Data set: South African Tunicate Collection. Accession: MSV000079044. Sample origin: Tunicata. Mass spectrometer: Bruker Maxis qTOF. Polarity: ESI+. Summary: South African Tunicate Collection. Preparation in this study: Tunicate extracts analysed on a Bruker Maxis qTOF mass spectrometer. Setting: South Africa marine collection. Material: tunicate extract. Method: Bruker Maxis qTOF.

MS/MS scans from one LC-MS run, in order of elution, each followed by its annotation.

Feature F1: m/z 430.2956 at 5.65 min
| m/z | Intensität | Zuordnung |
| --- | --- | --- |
| 105.068 | 116 |  |
| 143.085 | 109 | C11H11+ |
| 149.098 | 101 | C10H13O+ |
| 159.117 | 119 | C12H15+ |
| 184.102 | 63 |  |
| 189.131 | 75 |  |
| 199.146 | 160 |  |
| 209.135 | 150 |  |
| 213.162 | 91 |  |
| 227.146 | 91 |  |
| 244.132 | 82 | C15H18NO2+ (C11H22O2 lost) |
| 248.129 | 80 | C14H18NO3+ (C12H22O lost) |
| 250.154 | 65 |  |
| 253.195 | 111 | C19H25+ (C7H15NO4 lost) |
| 294.172 | 65 | C16H24NO4+ (C10H16 lost) |
| 319.246 | 82 |  |
| 320.248 | 80 |  |
| 337.251 | 374 | C24H33O+ (C2H7NO3 lost) |
| 412.285 | 1000 | C26H38NO3+ (H2O lost) |
| 413.291 | 141 |  |
| 427.225 | 65 |  |
| 430.296 | 387 | C26H40NO4+ (precursor) |
-> Composition C26H40NO4+; not identified further.

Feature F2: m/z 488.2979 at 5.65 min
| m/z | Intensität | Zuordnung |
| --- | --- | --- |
| 197.137 | 20 |  |
| 209.135 | 24 | C16H17+ |
| 213.166 | 28 |  |
| 241.195 | 30 | C18H25+ |
| 269.116 | 18 | C15H18NaO3+ |
| 320.246 | 19 | C16H34NO5+ (C10H9NaO lost) |
| 337.254 | 50 | C24H33O+ (C2H10NNaO5 lost) |
| 412.284 | 48 |  |
| 413.270 | 64 |  |
| 414.277 | 22 |  |
| 430.294 | 64 |  |
| 431.297 | 45 |  |
| 448.302 | 44 |  |
| 452.288 | 30 |  |
| 466.324 | 20 |  |
| 468.244 | 26 |  |
| 470.287 | 52 | C26H41NNaO5+ (H2O lost) |
| 471.297 | 20 |  |
| 474.259 | 36 |  |
| 485.794 | 34 |  |
| 486.254 | 36 |  |
| 488.299 | 1000 | C26H43NNaO6+ (precursor) |
-> glycocholic acid, CC(CCC(=O)NCC(=O)O)C1CCC2C3C(O)CC4CC(O)CCC4(C)C3CC(O)C12C or a close isomer (C26H43NO6, [M+Na]+). Likely class: Steroids and steroid derivatives.
Possible structures for C26H43NO6 [M+Na]+ (probability): glycocholic acid, CC(CCC(=O)NCC(=O)O)C1CCC2C3C(O)CC4CC(O)CCC4(C)C3CC(O)C12C, p=27%; CC(CCC(=O)NCC(=O)O)C1CCC2C3(O)CCC4CC(O)CCC4(C)C3CC(O)C12C, p=8%; glycohyocholic acid, CC(CCC(=O)NCC(=O)O)C1CCC2C3C(O)C(O)C4CC(O)CCC4(C)C3CCC12C, p=4%; none of these, p=61%

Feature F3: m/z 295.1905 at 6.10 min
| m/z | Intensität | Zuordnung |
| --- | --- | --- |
| 101.022 | 129 |  |
| 133.101 | 241 | C10H13+ (C7H14O4 lost) |
| 137.061 | 203 | C8H9O2+ (C9H18O2 lost) |
| 137.099 | 137 |  |
| 147.117 | 142 | C11H15+ (C6H12O4 lost) |
| 151.113 | 120 | C10H15O+ (C7H12O3 lost) |
| 165.055 | 173 | C9H9O3+ (C8H18O lost) |
| 167.105 | 127 |  |
| 169.044 | 143 |  |
| 179.110 | 136 |  |
| 183.066 | 196 | C9H11O4+ (C8H16 lost) |
| 193.124 | 384 | C12H17O2+ (C5H10O2 lost) |
| 197.117 | 310 | C11H17O3+ (C6H10O lost) |
| 211.131 | 173 |  |
| 221.117 | 555 | C13H17O3+ (C4H10O lost) |
| 225.113 | 132 | C12H17O4+ (C5H10 lost) |
| 239.129 | 728 | C13H19O4+ (C4H8 lost) |
| 249.186 | 424 | C16H25O2+ (CH2O2 lost) |
| 267.195 | 1000 | C16H27O3+ (CO lost) |
| 268.198 | 192 |  |
| 275.165 | 122 |  |
| 295.188 | 294 | C17H27O4+ (precursor) |
-> Composition C17H27O4+; not identified further.

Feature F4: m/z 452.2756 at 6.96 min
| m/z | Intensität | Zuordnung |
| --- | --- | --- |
| 109.100 | 142 | C8H13+ |
| 121.101 | 136 | C9H13+ |
| 219.133 | 55 |  |
| 229.115 | 81 |  |
| 238.221 | 53 |  |
| 249.196 | 55 |  |
| 271.092 | 76 |  |
| 273.117 | 78 |  |
| 280.083 | 84 |  |
| 310.377 | 80 |  |
| 311.259 | 1000 | C19H35O3+ (C2H8NO4P lost) |
| 312.262 | 133 |  |
| 337.101 | 96 |  |
| 408.151 | 76 |  |
| 450.223 | 53 |  |
| 450.280 | 55 |  |
| 450.370 | 66 |  |
| 452.278 | 80 | C21H43NO7P+ (precursor) |
-> LPE 16:1, C21H42NO7P, [M+H]+; lysophosphatidylethanolamine by its class-specific fragments.

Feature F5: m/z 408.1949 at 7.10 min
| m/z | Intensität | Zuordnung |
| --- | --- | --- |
| 107.048 | 93 |  |
| 121.008 | 107 |  |
| 147.078 | 382 |  |
| 169.097 | 96 |  |
| 187.113 | 151 | C13H15O+ |
| 201.124 | 117 |  |
| 203.144 | 153 | C14H19O+ |
| 204.147 | 82 |  |
| 219.174 | 254 |  |
| 239.047 | 87 |  |
| 247.087 | 96 | C16H11N2O+ (C5H12FN5 lost) |
| 255.048 | 86 |  |
| 273.052 | 103 |  |
| 275.085 | 99 |  |
| 277.063 | 117 |  |
| 293.093 | 208 | C15H10FN6+ (C6H13NO lost) |
| 329.119 | 99 | C20H14FN4+ (CH9N3O lost) |
| 335.152 | 84 |  |
| 349.157 | 109 | C19H18FN6+ (C2H5NO lost) |
| 390.187 | 174 | C21H21FN7+ (H2O lost) |
| 406.204 | 84 |  |
| 408.195 | 1000 | C21H23FN7O+ (precursor) |
-> Best formula C21H22FN7O as [M+H]+; not identified further.

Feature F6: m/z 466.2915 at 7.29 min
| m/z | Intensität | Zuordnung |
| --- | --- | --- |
| 107.087 | 59 | C8H11+ |
| 125.031 | 81 |  |
| 127.144 | 66 |  |
| 135.113 | 159 |  |
| 149.047 | 66 |  |
| 163.022 | 67 |  |
| 179.105 | 65 |  |
| 184.075 | 84 |  |
| 209.154 | 64 | C13H21O2+ |
| 211.167 | 163 |  |
| 253.222 | 70 |  |
| 257.142 | 77 |  |
| 261.158 | 95 |  |
| 269.118 | 76 | C10H22O6P+ (C12H23NO lost) |
| 323.261 | 66 |  |
| 323.691 | 74 |  |
| 325.275 | 1000 | C20H37O3+ (C2H8NO4P lost) |
| 326.280 | 412 |  |
| 373.175 | 100 |  |
| 448.287 | 121 |  |
| 464.274 | 71 |  |
| 466.297 | 226 | C22H45NO7P+ (precursor) |
-> Composition C22H45NO7P+; not identified further. Likely class: Glycerophospholipids.

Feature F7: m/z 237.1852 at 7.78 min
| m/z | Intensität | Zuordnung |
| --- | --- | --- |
| 59.943 | 8 |  |
| 63.934 | 8 |  |
| 91.053 | 12 | C7H7+ (C8H18O2 lost) |
| 105.068 | 10 |  |
| 121.061 | 10 |  |
| 123.079 | 8 |  |
| 124.051 | 222 |  |
| 125.059 | 60 | C7H9O2+ (C8H16 lost) |
| 137.059 | 113 | C8H9O2+ (C7H16 lost) |
| 137.098 | 11 | C9H13O+ (C6H12O lost) |
| 138.069 | 24 |  |
| 139.077 | 11 | C8H11O2+ (C7H14 lost) |
| 149.118 | 8 |  |
| 151.072 | 12 |  |
| 159.120 | 8 |  |
| 161.095 | 12 |  |
| 179.107 | 36 | C11H15O2+ (C4H10 lost) |
| 206.191 | 11 |  |
| 209.220 | 8 |  |
| 235.168 | 113 |  |
| 235.204 | 18 |  |
| 237.185 | 1000 | C15H25O2+ (precursor) |
-> Composition C15H25O2+; not identified further.

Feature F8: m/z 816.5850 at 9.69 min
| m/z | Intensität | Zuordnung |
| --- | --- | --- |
| 124.999 | 73 |  |
| 168.082 | 47 | C12H10N+ |
| 184.075 | 1000 |  |
| 185.075 | 87 |  |
| 204.095 | 62 |  |
| 245.280 | 56 |  |
| 259.109 | 51 | C12H20O4P+ |
| 311.252 | 36 |  |
| 311.290 | 42 |  |
| 313.265 | 38 |  |
| 377.316 | 55 | C21H46O3P+ |
| 479.239 | 39 |  |
| 505.320 | 49 |  |
| 546.383 | 37 |  |
| 565.499 | 34 |  |
| 632.557 | 37 |  |
| 794.624 | 37 |  |
| 814.471 | 35 |  |
| 814.647 | 57 |  |
| 816.583 | 172 | C48H83NO7P+ (precursor) |
-> Level 3: PC O-40:8 | C48H82NO7P | [M+H]+.

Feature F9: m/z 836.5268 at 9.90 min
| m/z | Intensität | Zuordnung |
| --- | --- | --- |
| 125.002 | 44 |  |
| 166.055 | 47 |  |
| 168.074 | 47 |  |
| 184.074 | 1000 | C5H15NO4P+ |
| 185.076 | 167 |  |
| 197.243 | 45 |  |
| 263.202 | 70 | C17H27O2+ |
| 278.298 | 45 |  |
| 307.195 | 51 |  |
| 336.156 | 47 | C14H27NO6P+ |
| 355.146 | 54 | C21H24O3P+ |
| 381.291 | 65 |  |
| 651.533 | 126 | C43H71O4+ (C6H4NO4P lost) |
| 652.531 | 62 | C42H70NO4+ (C7H5O4P lost) |
| 652.573 | 62 |  |
| 673.612 | 73 |  |
| 736.221 | 58 |  |
| 832.604 | 47 |  |
| 833.712 | 68 |  |
| 834.601 | 194 |  |
| 834.685 | 88 |  |
| 836.526 | 281 | C49H75NO8P+ (precursor) |
-> Formula only (level 4): ion C49H75NO8P+; adduct uncertain.

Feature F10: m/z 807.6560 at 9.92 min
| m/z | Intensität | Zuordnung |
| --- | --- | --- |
| 76.105 | 33 |  |
| 124.998 | 89 | C4HN2O3+ |
| 150.068 | 33 |  |
| 168.078 | 269 | C5H15NO3P+ |
| 169.082 | 31 |  |
| 184.074 | 1000 | C5H15NO4P+ |
| 185.076 | 96 |  |
| 277.183 | 111 |  |
| 381.295 | 35 |  |
| 449.321 | 39 |  |
| 603.493 | 66 |  |
| 604.505 | 38 |  |
| 621.500 | 100 | C33H70N2O6P+ (C11H22O2 lost) |
| 622.514 | 56 |  |
| 623.504 | 40 | C34H72O7P+ (C10H20N2O lost) |
| 745.447 | 33 |  |
| 788.513 | 77 |  |
| 789.500 | 55 |  |
| 804.493 | 34 |  |
| 805.674 | 104 |  |
| 806.106 | 34 |  |
| 807.658 | 250 | C44H92N2O8P+ (precursor) |
-> Composition C44H92N2O8P+; not identified further. Likely class: Glycerophospholipids.

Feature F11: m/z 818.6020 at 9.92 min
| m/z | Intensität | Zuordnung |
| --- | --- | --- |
| 105.070 | 28 |  |
| 124.999 | 60 |  |
| 168.081 | 41 | C12H10N+ |
| 184.074 | 1000 | C5H15NO4P+ |
| 185.076 | 108 |  |
| 186.090 | 22 |  |
| 206.020 | 28 |  |
| 208.000 | 21 |  |
| 265.247 | 35 |  |
| 620.623 | 27 |  |
| 634.515 | 27 |  |
| 656.431 | 31 |  |
| 656.612 | 37 |  |
| 657.615 | 40 |  |
| 815.629 | 29 |  |
| 816.483 | 26 |  |
| 816.578 | 45 |  |
| 818.600 | 141 | C48H85NO7P+ (precursor) |
-> [M+H]+ of PC O-40:7, C48H84NO7P (rule-based lipid annotation). Sum composition; the individual chains are not resolved.

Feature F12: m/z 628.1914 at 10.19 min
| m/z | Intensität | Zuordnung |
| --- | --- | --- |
| 207.038 | 254 |  |
| 223.063 | 766 |  |
| 225.044 | 238 |  |
| 266.999 | 267 | C7H7O11+ |
| 281.048 | 250 |  |
| 285.013 | 549 |  |
| 286.008 | 151 |  |
| 287.007 | 181 |  |
| 297.086 | 386 |  |
| 299.060 | 251 | C9H15O11+ |
| 301.059 | 155 |  |
| 341.017 | 137 | C13H9O11+ |
| 355.073 | 523 | C8H19O15+ |
| 356.071 | 188 |  |
| 356.109 | 135 |  |
| 359.024 | 244 | C13H11O12+ |
| 371.101 | 1000 |  |
| 372.101 | 607 |  |
| 373.096 | 240 | C12H21O13+ |
| 445.119 | 335 | C15H25O15+ (C12H9NO lost) |
| 446.120 | 162 |  |
| 463.310 | 136 |  |
-> The ion is best explained as C27H34NO16+.

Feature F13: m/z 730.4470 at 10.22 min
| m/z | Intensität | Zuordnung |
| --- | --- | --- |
| 184.074 | 572 | C5H15NO4P+ |
| 185.083 | 121 |  |
| 260.162 | 167 |  |
| 288.157 | 84 | C10H27NO6P+ |
| 289.159 | 132 |  |
| 300.157 | 120 | C11H27NO6P+ |
| 302.138 | 104 |  |
| 306.173 | 301 | C17H24NO4+ |
| 307.178 | 92 |  |
| 318.175 | 140 |  |
| 325.277 | 107 |  |
| 328.154 | 86 |  |
| 346.167 | 301 | C19H24NO5+ |
| 420.238 | 88 |  |
| 558.306 | 94 |  |
| 560.317 | 122 | C31H47NO6P+ (C10H18O2 lost) |
| 612.420 | 102 | C37H59NO4P+ (C4H6O4 lost) |
| 670.430 | 214 |  |
| 671.424 | 137 |  |
| 672.443 | 202 | C39H63NO6P+ (C2H2O2 lost) |
| 673.450 | 122 |  |
| 730.452 | 1000 | C41H65NO8P+ (precursor) |
-> Level 4: C41H65NO8P+.

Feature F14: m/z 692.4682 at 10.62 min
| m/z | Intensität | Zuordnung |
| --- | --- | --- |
| 182.078 | 97 |  |
| 184.074 | 184 | C5H15NO4P+ |
| 211.059 | 66 |  |
| 228.088 | 105 |  |
| 238.143 | 72 | C13H20NO3+ |
| 256.157 | 69 | C13H22NO4+ |
| 284.154 | 82 |  |
| 302.161 | 95 |  |
| 306.198 | 75 |  |
| 340.208 | 93 | C25H26N+ |
| 367.148 | 73 |  |
| 390.260 | 99 |  |
| 450.296 | 146 | C22H45NO6P+ |
| 498.346 | 106 |  |
| 520.327 | 128 |  |
| 521.322 | 69 |  |
| 580.346 | 66 |  |
| 632.449 | 220 | C37H63NO5P+ (C2H4O2 lost) |
| 633.455 | 131 |  |
| 689.511 | 105 |  |
| 690.522 | 69 |  |
| 692.472 | 1000 | C39H67NO7P+ (precursor) |
-> Level 4: C39H67NO7P+.

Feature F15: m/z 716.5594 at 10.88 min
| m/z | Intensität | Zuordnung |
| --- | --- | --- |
| 133.088 | 304 |  |
| 156.080 | 142 | C4H15NO3P+ |
| 177.110 | 146 |  |
| 184.074 | 706 | C5H15NO4P+ |
| 251.091 | 184 |  |
| 269.106 | 184 |  |
| 279.087 | 301 |  |
| 311.259 | 234 | C19H35O3+ |
| 325.277 | 313 |  |
| 339.292 | 212 | C21H39O3+ |
| 495.224 | 253 |  |
| 533.259 | 149 |  |
| 533.758 | 196 |  |
| 567.355 | 225 |  |
| 576.555 | 155 |  |
| 577.514 | 263 |  |
| 607.341 | 253 |  |
| 645.413 | 146 |  |
| 700.548 | 212 |  |
| 713.469 | 424 |  |
| 714.511 | 316 |  |
| 716.558 | 1000 | C40H79NO7P+ (precursor) |
-> ether phosphatidylcholine; PC O-32:2; C40H78NO7P; [M+H]+.
